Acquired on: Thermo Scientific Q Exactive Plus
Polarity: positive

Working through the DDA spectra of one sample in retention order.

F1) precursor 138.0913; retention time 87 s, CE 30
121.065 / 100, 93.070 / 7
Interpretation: Composition C8H12NO+; not identified further. Confidence 1.00.
Peak formulas, by exact mass: 121.065 C8H9O+; 93.070 C7H9+

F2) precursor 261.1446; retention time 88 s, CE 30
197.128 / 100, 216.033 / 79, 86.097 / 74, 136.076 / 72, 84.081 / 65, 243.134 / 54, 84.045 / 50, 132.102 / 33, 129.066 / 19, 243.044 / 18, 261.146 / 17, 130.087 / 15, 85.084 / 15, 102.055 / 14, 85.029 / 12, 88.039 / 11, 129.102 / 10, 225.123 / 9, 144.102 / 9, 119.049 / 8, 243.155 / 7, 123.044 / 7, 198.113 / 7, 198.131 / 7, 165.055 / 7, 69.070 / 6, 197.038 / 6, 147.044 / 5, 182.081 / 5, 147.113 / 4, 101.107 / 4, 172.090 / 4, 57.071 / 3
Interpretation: Likely formula C11H20N2O5 ([M+H]+, ion C11H21N2O5+). Class: Carboxylic acids and derivatives. Confidence 0.99.
Structure candidates for C11H20N2O5 [M+H]+, most likely first: 15% glutamylisoleucine, CCC(C)C(NC(=O)C(N)CCC(=O)O)C(=O)O; 85% not listed
Peak formulas, by exact mass: 261.146 precursor; 243.134 C11H19N2O4+; 225.123 C11H17N2O3+; 198.113 C10H16NO3+; 197.128 C10H17N2O2+; 182.081 C9H12NO3+; 165.055 C9H9O3+; 147.113 C6H15N2O2+; 147.044 C9H7O2+; 144.102 C7H14NO2+; 136.076 C8H10NO+; 132.102 C6H14NO2+; 130.087 C6H12NO2+; 129.102 C6H13N2O+; 129.066 C5H9N2O2+; 123.044 C7H7O2+; 119.049 C8H7O+; 102.055 C4H8NO2+; 101.107 C5H13N2+; 88.039 C3H6NO2+; 86.097 C5H12N+; 85.029 C4H5O2+; 84.081 C5H10N+; 84.045 C4H6NO+; 69.070 C5H9+

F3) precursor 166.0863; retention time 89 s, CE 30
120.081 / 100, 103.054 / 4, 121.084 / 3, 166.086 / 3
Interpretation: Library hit: Phenylalanine; C9H11NO2; [M+H]+; NC(Cc1ccccc1)C(=O)O.
Peak formulas, by exact mass: 166.086 precursor; 120.081 C8H10N+; 103.054 C8H7+
